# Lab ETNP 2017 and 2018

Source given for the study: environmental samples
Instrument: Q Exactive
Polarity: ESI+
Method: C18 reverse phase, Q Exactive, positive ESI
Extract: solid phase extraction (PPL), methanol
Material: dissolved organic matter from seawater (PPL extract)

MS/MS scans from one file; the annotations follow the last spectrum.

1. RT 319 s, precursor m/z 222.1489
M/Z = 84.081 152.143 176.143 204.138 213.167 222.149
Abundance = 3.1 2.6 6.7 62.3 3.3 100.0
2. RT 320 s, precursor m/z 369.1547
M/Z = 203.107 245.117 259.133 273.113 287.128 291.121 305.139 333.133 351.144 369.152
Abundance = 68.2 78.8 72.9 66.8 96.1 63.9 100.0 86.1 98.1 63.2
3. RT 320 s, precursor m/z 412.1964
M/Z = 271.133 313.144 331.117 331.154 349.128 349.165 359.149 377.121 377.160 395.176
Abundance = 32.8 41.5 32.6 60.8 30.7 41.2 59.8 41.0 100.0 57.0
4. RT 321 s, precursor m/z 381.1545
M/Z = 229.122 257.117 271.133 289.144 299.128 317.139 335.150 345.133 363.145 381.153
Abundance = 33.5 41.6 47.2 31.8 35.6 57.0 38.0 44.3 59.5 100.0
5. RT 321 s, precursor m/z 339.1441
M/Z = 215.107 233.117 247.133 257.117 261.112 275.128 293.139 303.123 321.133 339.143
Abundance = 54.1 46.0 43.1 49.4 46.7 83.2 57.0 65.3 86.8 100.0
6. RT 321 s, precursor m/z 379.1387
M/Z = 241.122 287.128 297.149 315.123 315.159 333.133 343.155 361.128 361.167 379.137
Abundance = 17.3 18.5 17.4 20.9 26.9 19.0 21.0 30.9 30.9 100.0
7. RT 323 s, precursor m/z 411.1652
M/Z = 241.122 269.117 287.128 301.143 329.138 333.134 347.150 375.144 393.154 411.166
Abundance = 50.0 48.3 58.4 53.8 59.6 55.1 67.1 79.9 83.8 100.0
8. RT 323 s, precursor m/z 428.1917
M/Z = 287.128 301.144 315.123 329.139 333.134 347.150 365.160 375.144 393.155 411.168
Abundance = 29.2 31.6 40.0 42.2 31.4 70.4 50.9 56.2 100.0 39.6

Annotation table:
1 (222.1489): Ion formula C13H20NO2+; adduct and structure open.
Peaks: 84.081 = C5H10N+; 152.143 = C10H18N+ loss of C3H2O2; 176.143 = C12H18N+ loss of CH2O2; 204.138 = C13H18NO+ loss of H2O; 222.149 = C13H20NO2+ precursor
2 (369.1547): Ion formula C18H25O8+; adduct and structure open.
Peaks: 203.107 = C13H15O2+; 245.117 = C15H17O3+; 259.133 = C16H19O3+; 273.113 = C16H17O4+ loss of C2H8O4; 287.128 = C17H19O4+ loss of CH6O4; 305.139 = C17H21O5+ loss of CH2O2 + H2O; 333.133 = C18H21O6+ loss of 2 H2O; 351.144 = C18H23O7+ loss of H2O; 369.152 = C18H25O8+ precursor
3 (412.1964): C20H30NO8+; most likely C20H26O8 as [M+NH4]+. No structure assigned.
Peaks: 271.133 = C17H19O3+; 313.144 = C19H21O4+ loss of CH9NO4; 331.117 = C18H19O6+ loss of C2H11NO2; 331.154 = C19H23O5+ loss of CH7NO3; 349.128 = C18H21O7+ loss of C2H9NO; 349.165 = C19H25O6+ loss of CH5NO2; 359.149 = C20H23O6+ loss of 2 H2O + NH3; 377.160 = C20H25O7+ loss of H2O + NH3
4 (381.1545): Ion formula C19H25O8+; adduct and structure open. (p = 1.00).
Peaks: 229.122 = C15H17O2+; 257.117 = C16H17O3+; 271.133 = C17H19O3+; 289.144 = C17H21O4+ loss of C2H4O4; 299.128 = C18H19O4+ loss of CH6O4; 317.139 = C18H21O5+ loss of CH2O2 + H2O; 335.150 = C18H23O6+ loss of CH2O2; 345.133 = C19H21O6+ loss of 2 H2O; 363.145 = C19H23O7+ loss of H2O; 381.153 = C19H25O8+ precursor
5 (339.1441): C17H23O7+; most likely C17H22O7 as [M+H]+. No structure assigned.
Peaks: 215.107 = C14H15O2+; 233.117 = C14H17O3+; 247.133 = C15H19O3+ loss of C2H4O4; 257.117 = C16H17O3+ loss of CH6O4; 261.112 = C15H17O4+ loss of C2H6O3; 275.128 = C16H19O4+ loss of CH2O2 + H2O; 293.139 = C16H21O5+ loss of CH2O2; 303.123 = C17H19O5+ loss of 2 H2O; 321.133 = C17H21O6+ loss of H2O; 339.143 = C17H23O7+ precursor
6 (379.1387): Tentative composition C19H23O8+.
Peaks: 241.122 = C16H17O2+; 287.128 = C17H19O4+ loss of C2H4O4; 315.123 = C18H19O5+ loss of CH2O2 + H2O; 333.133 = C18H21O6+ loss of CH2O2; 361.128 = C19H21O7+ loss of H2O; 379.137 = C19H23O8+ precursor
7 (411.1652): Ion formula C20H27O9+; adduct and structure open.
Peaks: 241.122 = C16H17O2+; 269.117 = C17H17O3+; 287.128 = C17H19O4+; 301.143 = C18H21O4+; 329.138 = C19H21O5+ loss of CH6O4; 333.134 = C18H21O6+ loss of C2H6O3; 347.150 = C19H23O6+ loss of CH2O2 + H2O; 375.144 = C20H23O7+ loss of 2 H2O; 393.154 = C20H25O8+ loss of H2O; 411.166 = C20H27O9+ precursor
8 (428.1917): C20H30NO9+; most likely C20H26O9 as [M+NH4]+. No structure assigned. (p = 0.98).
Peaks: 287.128 = C17H19O4+; 301.144 = C18H21O4+; 315.123 = C18H19O5+; 329.139 = C19H21O5+ loss of CH9NO4; 333.134 = C18H21O6+ loss of C2H9NO3; 347.150 = C19H23O6+ loss of CH7NO3; 365.160 = C19H25O7+ loss of CH5NO2; 375.144 = C20H23O7+ loss of 2 H2O + NH3; 393.155 = C20H25O8+ loss of H2O + NH3
